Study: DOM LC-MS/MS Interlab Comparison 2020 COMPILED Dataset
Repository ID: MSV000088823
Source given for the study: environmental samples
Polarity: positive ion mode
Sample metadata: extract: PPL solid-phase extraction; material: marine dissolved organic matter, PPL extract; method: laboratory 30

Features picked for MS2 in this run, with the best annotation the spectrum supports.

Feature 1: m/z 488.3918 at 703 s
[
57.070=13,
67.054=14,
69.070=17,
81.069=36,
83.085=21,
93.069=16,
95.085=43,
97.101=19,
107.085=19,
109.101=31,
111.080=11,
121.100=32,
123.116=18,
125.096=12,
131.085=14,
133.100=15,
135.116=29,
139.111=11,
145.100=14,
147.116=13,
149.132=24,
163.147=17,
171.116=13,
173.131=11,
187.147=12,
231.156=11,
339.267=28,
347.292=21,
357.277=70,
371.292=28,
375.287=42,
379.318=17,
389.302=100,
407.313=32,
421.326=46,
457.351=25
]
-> Likely formula C27H50O6 ([M+NH4]+, ion C27H54NO6+).
Peak assignments: 457.351: C26H49O6+ loss of CH5N | 407.313: C25H43O4+ loss of C2H11NO2 | 389.302: C25H41O3+ loss of C2H13NO3 | 379.318: C24H43O3+ loss of C3H11NO3 | 375.287: C24H39O3+ loss of C3H15NO3 | 371.292: C25H39O2+ loss of C2H15NO4 | 357.277: C24H37O2+ loss of C3H17NO4 | 187.147: C14H19+ | 173.131: C13H17+ | 171.116: C13H15+ | 163.147: C12H19+ | 149.132: C11H17+ | 147.116: C11H15+ | 145.100: C11H13+ | 139.111: C9H15O+ | 135.116: C10H15+ | 133.100: C10H13+ | 131.085: C10H11+ | 125.096: C8H13O+ | 123.116: C9H15+ | 121.100: C9H13+ | 111.080: C7H11O+ | 109.101: C8H13+ | 107.085: C8H11+ | 97.101: C7H13+ | 95.085: C7H11+ | 93.069: C7H9+ | 83.085: C6H11+ | 81.069: C6H9+ | 69.070: C5H9+ | 67.054: C5H7+ | 57.070: C4H9+

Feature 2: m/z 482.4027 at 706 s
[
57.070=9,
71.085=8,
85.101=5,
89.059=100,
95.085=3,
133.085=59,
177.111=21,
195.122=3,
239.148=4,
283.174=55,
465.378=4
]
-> Likely formula C25H52O7 ([M+NH4]+, ion C25H56NO7+). Class: Organooxygen compounds.
Chance of each structure for C25H52O7 [M+NH4]+: 0.28 CCCCCCCCCCCCCOCCOCCOCCOCCOCCOCCO | 0.06 CCCCCCCCCCCC(C)OCCOCCOCCOCCOCCOCCO (in silico) | 0.66 none of these
Peak assignments: 283.174: C12H27O7+ loss of C13H29N | 85.101: C6H13+ | 71.085: C5H11+ | 57.070: C4H9+

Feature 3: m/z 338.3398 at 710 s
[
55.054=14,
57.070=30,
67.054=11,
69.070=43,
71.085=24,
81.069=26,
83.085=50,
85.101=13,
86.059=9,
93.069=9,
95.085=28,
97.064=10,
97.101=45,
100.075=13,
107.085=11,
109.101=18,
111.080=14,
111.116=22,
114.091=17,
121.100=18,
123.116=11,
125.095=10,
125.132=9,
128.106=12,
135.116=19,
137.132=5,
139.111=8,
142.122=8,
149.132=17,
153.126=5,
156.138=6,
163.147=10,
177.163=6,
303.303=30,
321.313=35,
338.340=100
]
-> Ion formula C22H44NO+; adduct and structure open.
Peak assignments: 338.340: precursor | 321.313: C22H41O+ loss of NH3 | 303.303: C22H39+ loss of H2O + NH3 | 177.163: C13H21+ loss of C9H23NO | 163.147: C12H19+ loss of C10H25NO | 156.138: C9H18NO+ loss of C13H26 | 153.126: C10H17O+ loss of C12H27N | 149.132: C11H17+ loss of C11H27NO | 142.122: C8H16NO+ loss of C14H28 | 139.111: C9H15O+ loss of C13H29N | 137.132: C10H17+ | 135.116: C10H15+ | 128.106: C7H14NO+ | 125.132: C9H17+ | 125.095: C8H13O+ | 123.116: C9H15+ | 121.100: C9H13+ | 114.091: C6H12NO+ | 111.116: C8H15+ | 111.080: C7H11O+ | 109.101: C8H13+ | 107.085: C8H11+ | 100.075: C5H10NO+ | 97.101: C7H13+ | 97.064: C6H9O+ | 95.085: C7H11+ | 93.069: C7H9+ | 86.059: C4H8NO+ | 85.101: C6H13+ | 83.085: C6H11+ | 81.069: C6H9+ | 71.085: C5H11+ | 69.070: C5H9+ | 67.054: C5H7+ | 57.070: C4H9+ | 55.054: C4H7+
